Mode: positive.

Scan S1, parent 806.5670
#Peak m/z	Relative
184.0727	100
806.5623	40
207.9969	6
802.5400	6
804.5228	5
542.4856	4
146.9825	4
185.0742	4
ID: Likely formula C46H80NO8P ([M+H]+, ion C46H81NO8P+). Likely class: Glycerophospholipids. Confidence 0.92. Elutes at 15.4 min.

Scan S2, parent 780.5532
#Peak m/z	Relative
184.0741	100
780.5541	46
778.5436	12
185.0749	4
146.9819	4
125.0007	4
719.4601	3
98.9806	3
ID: Likely formula C44H78NO8P ([M+H]+, ion C44H79NO8P+). Likely class: Glycerophospholipids. Confidence 0.98. Elutes at 15.4 min.

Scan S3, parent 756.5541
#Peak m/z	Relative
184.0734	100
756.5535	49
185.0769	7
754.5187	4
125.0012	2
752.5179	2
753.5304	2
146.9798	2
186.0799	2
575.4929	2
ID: Level 3: PC 34:3 | C42H78NO8P | [M+H]+. Only the total of carbons and double bonds is known. Elutes at 15.4 min.

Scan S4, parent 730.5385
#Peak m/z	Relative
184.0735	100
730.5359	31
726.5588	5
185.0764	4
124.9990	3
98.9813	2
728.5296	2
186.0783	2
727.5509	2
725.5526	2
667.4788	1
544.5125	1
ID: Fragments are those of a phosphatidylcholine. Mass fits PC 32:2, C40H76NO8P, as [M+H]+. Only the total of carbons and double bonds is known. Elutes at 15.4 min.

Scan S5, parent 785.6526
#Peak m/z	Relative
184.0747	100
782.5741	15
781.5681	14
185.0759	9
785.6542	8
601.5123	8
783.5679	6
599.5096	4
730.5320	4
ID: Fragments are those of a sphingomyelin. Mass fits SM 40:2;O2, C45H89N2O6P, as [M+H]+. Elutes at 15.7 min.

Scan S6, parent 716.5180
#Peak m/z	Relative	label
184.0726	100
575.4972	23
124.9981	13
576.5030	10
703.5734	10
577.5116	9
542.4883	8
716.5146	7	precursor
109.1008	6	C8H13+
714.5291	5
146.9833	4	C4H4O4P+
714.4775	4
ID: Ion formula C39H75NO8P+; adduct and structure open. Likely class: Glycerophospholipids. Confidence 1.00. Elutes at 15.7 min.

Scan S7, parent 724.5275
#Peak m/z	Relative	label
361.2735	100	C23H37O3+
184.0732	90
724.5292	74	precursor
364.2607	51	C18H39NO4P+
583.5097	39	C39H67O3+ (C2H8NO4P lost)
721.5853	29
362.2780	28
107.0854	19	C8H11+
542.4889	19
279.2669	19	C19H35O+
584.5150	18
365.2607	16
720.5772	15
722.5953	15
95.0848	13	C7H11+
266.2842	13	C18H36N+
146.9820	11
484.2822	11	C25H43NO6P+
269.2277	11	C20H29+
585.5070	10
203.1767	10
147.1177	10	C11H15+
ID: Ion formula C41H75NO7P+; adduct and structure open. Likely class: Glycerophospholipids. Confidence 0.99. Elutes at 15.8 min.

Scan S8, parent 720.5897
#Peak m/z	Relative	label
184.0745	100
720.5912	34	precursor
361.2750	19	C23H37O3+
718.5415	17
364.2630	11
185.0792	9
583.5092	8	C39H67O3+ (CH16NO4P lost)
266.2859	7	C18H36N+
576.5104	5	C33H71NO4P+ (C7H12O3 lost)
269.2232	4
125.0017	4
279.2697	3
107.0869	3
119.0842	3
186.0752	3
330.2790	3
166.0588	3
484.2896	3
135.1199	3
308.2962	2
121.1021	2
575.5040	2
ID: Lipid: PC O-32:0 (C40H82NO7P, [M+H]+). Elutes at 15.9 min.

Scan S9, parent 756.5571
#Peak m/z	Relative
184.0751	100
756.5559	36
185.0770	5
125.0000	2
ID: Likely formula C42H78NO8P ([M+H]+, ion C42H79NO8P+). Likely class: Glycerophospholipids. Confidence 0.98. Elutes at 16.0 min.

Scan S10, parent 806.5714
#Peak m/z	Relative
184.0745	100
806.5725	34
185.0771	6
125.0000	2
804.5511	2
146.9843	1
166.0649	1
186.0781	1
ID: Lipid: PC 38:6 (C46H80NO8P, [M+H]+). Elutes at 16.0 min.

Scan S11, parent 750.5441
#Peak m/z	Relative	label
184.0739	100
750.5411	59	precursor
361.2737	50	C23H37O3+
390.2796	39
387.2895	31	C25H39O3+
746.6074	30
609.5252	27	C41H69O3+ (C2H8NO4P lost)
747.6048	23
185.0735	21
610.5257	16
747.5115	14
484.2838	12	C25H43NO6P+
748.6071	12
510.2883	12
292.3013	11	C20H38N+
364.2674	11
133.1005	10	C10H13+
391.2794	9
746.5054	9
362.2766	8
279.2673	7	C19H35O+
203.1844	7
ID: Ion formula C43H77NO7P+; adduct and structure open. Likely class: Glycerophospholipids. Confidence 1.00. Elutes at 16.0 min.

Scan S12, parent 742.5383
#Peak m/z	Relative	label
184.0743	100
601.5108	28
742.5408	17	precursor
602.5302	17	C35H73NO4P+ (C6H4O4 lost)
551.5015	9	C35H67O4+ (C6H10NO4P lost)
146.9834	8	C4H4O4P+
603.5416	7
185.0768	7
135.1154	6
740.5617	6
740.5223	5
552.5019	4
599.5025	4	C39H67O4+ (C2H10NO4P lost)
120.9617	4
95.0887	4
703.4705	4
ID: Ion formula C41H77NO8P+; adduct and structure open. Likely class: Glycerophospholipids. Confidence 0.99. Elutes at 16.0 min.

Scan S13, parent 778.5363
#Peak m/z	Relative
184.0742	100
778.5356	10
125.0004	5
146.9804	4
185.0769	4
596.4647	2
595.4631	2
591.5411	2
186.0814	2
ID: Ion formula C42H78NNaO8P+; adduct and structure open. Likely class: Glycerophospholipids. Another ion of the same compound would help confirm this. Confidence 0.94. Elutes at 16.0 min.

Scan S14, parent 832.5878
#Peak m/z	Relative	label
184.0746	100
832.5874	36
185.0790	6
124.9996	5	C2H6O4P+
830.5832	5
829.5448	4
625.5016	3
146.9811	3
828.5485	3
ID: Likely formula C48H82NO8P ([M+H]+, ion C48H83NO8P+). Likely class: Glycerophospholipids. Confidence 0.97. Elutes at 16.0 min.

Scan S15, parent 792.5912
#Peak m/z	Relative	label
184.0751	100
792.6004	24
605.5483	13	C39H73O4+ (C7H10NO3P lost)
790.5746	13
603.5333	12	C39H71O4+ (C7H12NO3P lost)
185.0789	8
788.6244	8
604.5385	7
340.3010	7	C24H38N+
339.2959	6
789.5256	5
ID: ether phosphatidylcholine; PC O-38:6; C46H82NO7P; [M+H]+. Elutes at 16.1 min.

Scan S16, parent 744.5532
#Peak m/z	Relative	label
184.0740	100
744.5513	20	precursor
601.5211	8	C39H69O4+ (C2H10NO4P lost)
124.9997	5	C2H6O4P+
602.5257	5	C35H73NO4P+ (C6H6O4 lost)
185.0749	4
742.5336	3
133.1065	2
603.5196	2
308.3051	2
703.4839	2
605.4932	2
164.0116	2
337.2755	1
339.2934	1
551.4982	1
279.2720	1
606.5016	1
684.5045	1
604.5251	1
ID: Ion formula C41H79NO8P+; adduct and structure open. Likely class: Glycerophospholipids. Confidence 0.99. Elutes at 16.1 min.

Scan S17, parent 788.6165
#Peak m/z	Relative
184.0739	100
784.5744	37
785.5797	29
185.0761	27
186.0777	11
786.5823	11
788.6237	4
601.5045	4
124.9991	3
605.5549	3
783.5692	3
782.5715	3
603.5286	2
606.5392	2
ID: Lipid: PC 36:1 (C44H86NO8P, [M+H]+). Elutes at 16.2 min.

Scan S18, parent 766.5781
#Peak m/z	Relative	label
184.0752	100
766.5765	42	precursor
577.5229	16
578.5380	7
125.0018	7
185.0796	7
764.5399	5
627.5339	4	C41H71O4+ (C3H10NO3P lost)
313.2783	4
763.5943	4
ID: Level 3: PC O-36:5 | C44H80NO7P | [M+H]+. Elutes at 16.3 min.

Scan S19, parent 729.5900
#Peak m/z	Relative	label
184.0739	100
185.0743	11
729.5864	10	precursor
146.9817	7
523.4783	6
125.0001	5	C2H6O4P+
ID: [M+H]+ of SM 36:2;O2, C41H81N2O6P. Confidence 0.99. Elutes at 16.3 min.

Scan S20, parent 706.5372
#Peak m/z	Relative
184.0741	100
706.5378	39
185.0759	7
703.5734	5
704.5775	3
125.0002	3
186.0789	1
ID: Lipid: PC 30:0 (C38H76NO8P, [M+H]+). Only the total of carbons and double bonds is known. Elutes at 16.4 min.

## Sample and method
Species: Homo sapiens
Instrument: maXis
Preparation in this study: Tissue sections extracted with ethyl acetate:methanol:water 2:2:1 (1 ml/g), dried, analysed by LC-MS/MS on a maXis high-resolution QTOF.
Clinical group: cystic fibrosis
Extract: ethyl acetate:methanol:water 2:2:1
Material: lung tissue
Data set: Cystic Fibrosis Human lung tissue
